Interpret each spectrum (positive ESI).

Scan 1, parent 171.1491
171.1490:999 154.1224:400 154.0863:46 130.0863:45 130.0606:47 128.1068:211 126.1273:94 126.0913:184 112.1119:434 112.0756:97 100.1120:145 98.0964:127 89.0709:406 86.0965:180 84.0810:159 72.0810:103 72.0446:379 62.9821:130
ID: Fragments: 154.1224 C9H16NO+, 112.1119 C7H14N+, 89.0709 C3H9N2O+, 72.0446 C3H6NO+. Ion C9H19N2O+, likely [M+H]+ of C9H18N2O; structure open. RT = 8.8 min

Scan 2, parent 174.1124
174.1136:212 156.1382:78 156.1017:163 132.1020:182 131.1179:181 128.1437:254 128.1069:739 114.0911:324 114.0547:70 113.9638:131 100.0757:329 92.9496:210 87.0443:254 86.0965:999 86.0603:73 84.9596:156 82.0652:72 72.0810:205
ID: Fragment formulas: 128.1069 C7H14NO+, 100.0757 C5H10NO+, 86.0965 C5H12N+. Ion C8H16NO3+, likely [M+H]+ of C8H15NO3; structure open. RT = 7.3 min.
Ranked candidates for C8H15NO3 [M+H]+: 20% N-acetyl-l-leucine, CC(=O)NC(CC(C)C)C(=O)O; 4% N-Acetyl-allo-isoleucine, CCC(C)C(NC(C)=O)C(=O)O; 76% other

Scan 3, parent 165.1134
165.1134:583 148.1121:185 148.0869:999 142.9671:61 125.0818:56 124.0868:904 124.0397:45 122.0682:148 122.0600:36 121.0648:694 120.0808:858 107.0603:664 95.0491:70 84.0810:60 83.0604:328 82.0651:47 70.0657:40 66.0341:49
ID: Fragments: 148.0869 C8H10N3+, 124.0868 C6H10N3+, 107.0603 C6H7N2+. Composition C8H13N4+; not identified further. RT = 8.6 min

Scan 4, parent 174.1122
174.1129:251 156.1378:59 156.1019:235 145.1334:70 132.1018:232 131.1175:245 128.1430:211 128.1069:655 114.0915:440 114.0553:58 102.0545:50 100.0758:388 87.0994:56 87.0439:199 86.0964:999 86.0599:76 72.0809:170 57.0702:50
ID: Peaks explained: 128.1069 C7H14NO+, 114.0915 C6H12NO+, 100.0758 C5H10NO+, 86.0964 C5H12N+. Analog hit: 3-hydroxypentanoyl valine | CCC(O)CC(=O)NC(C(=O)O)C(C)C | [M+H]+ | delta -44.0262 | -C2H4O. Ion C8H16NO3+, neutral C8H15NO3. The formula is firmer than the structure. RT = 8.3 min

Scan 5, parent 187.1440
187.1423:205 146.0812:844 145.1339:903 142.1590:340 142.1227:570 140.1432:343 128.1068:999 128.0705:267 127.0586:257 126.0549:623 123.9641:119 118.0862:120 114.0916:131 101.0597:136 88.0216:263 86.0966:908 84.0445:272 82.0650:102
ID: Fragment formulas: 128.1068 C7H14NO+, 86.0966 C5H12N+. Ion C9H19N2O2+, likely [M+H]+ of C9H18N2O2; structure open. Likely class: Carboxylic acids and derivatives. RT = 9.0 min.
Ranked candidates for C9H18N2O2 [M+H]+: 23% N-(5-acetamidopentyl)acetamide, CC(=O)NCCCCCNC(C)=O; 77% other

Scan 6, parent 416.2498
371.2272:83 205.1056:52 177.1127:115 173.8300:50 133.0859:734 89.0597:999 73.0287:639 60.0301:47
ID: Ion C17H38NO10+, likely [M+NH4]+ of C17H34O10; structure open. Likely class: Carboxylic acids and derivatives. RT = 8.9 min.
Ranked candidates for C17H34O10 [M+NH4]+: 21% O=COCCOCCOCCOCCOCCOCCOCCOCCO (in silico); 79% other

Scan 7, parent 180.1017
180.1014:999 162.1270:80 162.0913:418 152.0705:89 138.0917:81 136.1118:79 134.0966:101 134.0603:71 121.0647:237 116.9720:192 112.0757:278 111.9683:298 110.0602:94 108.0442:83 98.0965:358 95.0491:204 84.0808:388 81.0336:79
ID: Fragments: 162.0913 C10H12NO+, 121.0647 C8H9O+, 112.0757 C6H10NO+, 98.0965 C6H12N+, 95.0491 C6H7O+, 84.0808 C5H10N+. Ion C10H14NO2+, likely [M+H]+ of C10H13NO2; structure open. RT = 8.5 min

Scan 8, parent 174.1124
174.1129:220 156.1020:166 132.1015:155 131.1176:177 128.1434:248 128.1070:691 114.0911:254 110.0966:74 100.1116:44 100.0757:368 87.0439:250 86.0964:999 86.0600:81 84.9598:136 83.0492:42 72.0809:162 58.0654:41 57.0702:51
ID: Fragment formulas: 156.1020 C8H14NO2+, 128.1070 C7H14NO+, 114.0911 C6H12NO+, 100.0757 C5H10NO+, 87.0439 C4H7O2+, 86.0964 C5H12N+. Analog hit: 3-hydroxypentanoyl valine | CCC(O)CC(=O)NC(C(=O)O)C(C)C | [M+H]+ | delta -44.0262 | -C2H4O. Likely C8H15NO3, observed as [M+H]+. The scaffold is a hypothesis. RT = 7.8 min

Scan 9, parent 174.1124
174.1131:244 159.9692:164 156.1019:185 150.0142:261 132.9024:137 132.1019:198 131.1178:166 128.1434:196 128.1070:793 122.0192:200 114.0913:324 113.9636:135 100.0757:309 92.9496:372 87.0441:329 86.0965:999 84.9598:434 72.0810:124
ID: Fragment formulas: 128.1070 C7H14NO+, 86.0965 C5H12N+. Ion C8H16NO3+, likely [M+H]+ of C8H15NO3; structure open. RT = 6.8 min.
Ranked candidates for C8H15NO3 [M+H]+: 21% N-acetyl-l-leucine, CC(=O)NC(CC(C)C)C(=O)O; 4% N-Acetyl-allo-isoleucine, CCC(C)C(NC(C)=O)C(=O)O; 75% other

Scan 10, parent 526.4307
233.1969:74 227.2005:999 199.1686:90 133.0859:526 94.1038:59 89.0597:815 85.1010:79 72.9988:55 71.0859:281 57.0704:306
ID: Fragment formulas: 227.2005 C14H27O2+, 57.0704 C4H9+. Ion C27H60NO8+, likely [M+NH4]+ of C27H56O8; structure open. RT = 7.1 min.
Ranked candidates for C27H56O8 [M+NH4]+: 45% CCCCCCCCCCCCCOCCOCCOCCOCCOCCOCCOCCO; 8% CC(C)CCCCCCCCCCOCCOCCOCCOCCOCCOCCOCCO; 4% CCCCCCCCCCCOCCOCCOCCOCCOCCOCCOCCOCC (in silico); 3% CCCCCCCCCCCCOCC(C)OCCOCCOCCOCCOCCOCCO; 40% other

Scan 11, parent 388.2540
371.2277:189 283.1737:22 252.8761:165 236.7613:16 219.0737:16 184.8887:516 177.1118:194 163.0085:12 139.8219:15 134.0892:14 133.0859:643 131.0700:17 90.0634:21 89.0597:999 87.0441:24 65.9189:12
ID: Peaks explained: 133.0859 C6H13O3+, 89.0597 C4H9O2+. Best structure, with high confidence: Octaethylene glycol, OCCOCCOCCOCCOCCOCCOCCOCCO (C16H34O9, [M+NH4]+). Likely class: Organooxygen compounds. RT = 9.4 min.
Ranked candidates for C16H34O9 [M+NH4]+: 91% Octaethylene glycol, OCCOCCOCCOCCOCCOCCOCCOCCO; 9% other

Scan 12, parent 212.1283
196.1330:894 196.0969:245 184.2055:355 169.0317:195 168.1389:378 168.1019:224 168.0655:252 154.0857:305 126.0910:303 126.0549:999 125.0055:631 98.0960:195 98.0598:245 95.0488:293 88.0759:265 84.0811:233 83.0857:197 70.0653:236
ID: Main product ions: 168.1389 C10H18NO+, 154.0857 C8H12NO2+, 126.0910 C7H12NO+, 126.0549 C6H8NO2+, 95.0488 C6H7O+, 88.0759 C4H10NO+. Composition C11H18NO3+; not identified further. RT = 8.3 min

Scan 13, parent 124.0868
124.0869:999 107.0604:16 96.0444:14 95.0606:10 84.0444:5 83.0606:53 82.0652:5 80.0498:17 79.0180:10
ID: Composition C6H10N3+; not identified further. RT = 8.6 min

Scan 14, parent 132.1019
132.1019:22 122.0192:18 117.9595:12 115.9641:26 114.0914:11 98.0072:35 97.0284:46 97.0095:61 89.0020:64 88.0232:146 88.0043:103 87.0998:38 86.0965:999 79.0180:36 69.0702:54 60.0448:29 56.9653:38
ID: Fragments: 86.0965 C5H12N+, 69.0702 C5H9+. Ion C6H14NO2+, likely [M+H]+ of C6H13NO2; structure open. Likely class: Carboxylic acids and derivatives. RT = 6.8 min.
Ranked candidates for C6H13NO2 [M+H]+: 50% Leucine, CC(C)CC(N)C(=O)O; 8% Isoleucine, CCC(C)C(N)C(=O)O; 3% Norleucine, CCCCC(N)C(=O)O; 39% other

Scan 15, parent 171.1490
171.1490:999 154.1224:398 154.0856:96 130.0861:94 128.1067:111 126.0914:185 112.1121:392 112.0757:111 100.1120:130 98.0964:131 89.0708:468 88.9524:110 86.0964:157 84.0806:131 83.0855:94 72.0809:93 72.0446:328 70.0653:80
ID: Fragment formulas: 154.1224 C9H16NO+, 89.0708 C3H9N2O+. Ion C9H19N2O+, likely [M+H]+ of C9H18N2O; structure open. RT = 8.3 min

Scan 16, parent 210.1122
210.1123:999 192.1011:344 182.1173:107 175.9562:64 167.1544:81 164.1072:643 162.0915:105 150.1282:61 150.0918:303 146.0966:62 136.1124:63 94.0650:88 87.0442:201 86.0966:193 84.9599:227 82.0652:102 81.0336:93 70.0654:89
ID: Peaks explained: 192.1011 C11H14NO2+, 164.1072 C10H14NO+. Composition C11H16NO3+; not identified further. RT = 7.8 min

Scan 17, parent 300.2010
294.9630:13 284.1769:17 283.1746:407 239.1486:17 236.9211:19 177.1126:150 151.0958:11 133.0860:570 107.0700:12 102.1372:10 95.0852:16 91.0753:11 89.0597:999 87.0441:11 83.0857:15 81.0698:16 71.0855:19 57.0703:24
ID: Peaks explained: 283.1746 C12H27O7+, 133.0860 C6H13O3+, 89.0597 C4H9O2+. Best structure, with high confidence: Hexaethylene glycol, OCCOCCOCCOCCOCCOCCO (C12H26O7, [M+NH4]+). Likely class: Organooxygen compounds. RT = 7.2 min.
Ranked candidates for C12H26O7 [M+NH4]+: 94% Hexaethylene glycol, OCCOCCOCCOCCOCCOCCO; 6% other

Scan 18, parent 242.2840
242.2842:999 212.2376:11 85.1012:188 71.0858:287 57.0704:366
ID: Peaks explained: 85.1012 C6H13+, 71.0858 C5H11+, 57.0704 C4H9+. Composition C16H36N+; not identified further. Likely class: Organonitrogen compounds. RT = 7.1 min

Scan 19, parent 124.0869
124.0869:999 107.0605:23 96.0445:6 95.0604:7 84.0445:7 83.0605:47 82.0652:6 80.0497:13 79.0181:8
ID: Fragments: 107.0605 C6H7N2+, 95.0604 C5H7N2+, 83.0605 C4H7N2+, 82.0652 C5H8N+, 80.0497 C5H6N+. Composition C6H10N3+; not identified further. RT = 9.1 min

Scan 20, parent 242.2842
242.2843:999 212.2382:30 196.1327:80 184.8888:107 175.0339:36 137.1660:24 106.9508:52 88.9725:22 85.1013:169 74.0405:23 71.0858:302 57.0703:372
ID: Composition C16H36N+; not identified further. Likely class: Organonitrogen compounds. RT = 7.6 min

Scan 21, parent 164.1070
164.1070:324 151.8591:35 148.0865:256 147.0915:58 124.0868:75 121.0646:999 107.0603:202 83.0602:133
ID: Composition C10H14NO+; not identified further. RT = 9.4 min

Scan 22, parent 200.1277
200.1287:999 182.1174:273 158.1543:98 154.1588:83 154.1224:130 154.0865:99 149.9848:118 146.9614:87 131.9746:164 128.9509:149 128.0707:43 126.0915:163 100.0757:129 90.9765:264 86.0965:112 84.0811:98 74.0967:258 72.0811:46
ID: Peaks explained: 182.1174 C10H16NO2+, 154.1224 C9H16NO+, 126.0915 C7H12NO+, 74.0967 C4H12N+. Composition C10H18NO3+; not identified further. RT = 7.2 min

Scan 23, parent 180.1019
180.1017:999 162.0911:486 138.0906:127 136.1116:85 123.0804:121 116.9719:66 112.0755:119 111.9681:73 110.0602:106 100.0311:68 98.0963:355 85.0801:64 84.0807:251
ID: Main product ions: 162.0911 C10H12NO+, 98.0963 C6H12N+, 84.0807 C5H10N+. Ion C10H14NO2+, likely [M+H]+ of C10H13NO2; structure open. RT = 9.0 min.
Ranked candidates for C10H13NO2 [M+H]+: 48% phenacetin, CCOc1ccc(NC(C)=O)cc1; 52% other

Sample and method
Instrument: Q Exactive
Study design: Untargeted metabolomics of stool from healthy participants, part of a study of eating behavior development.
Run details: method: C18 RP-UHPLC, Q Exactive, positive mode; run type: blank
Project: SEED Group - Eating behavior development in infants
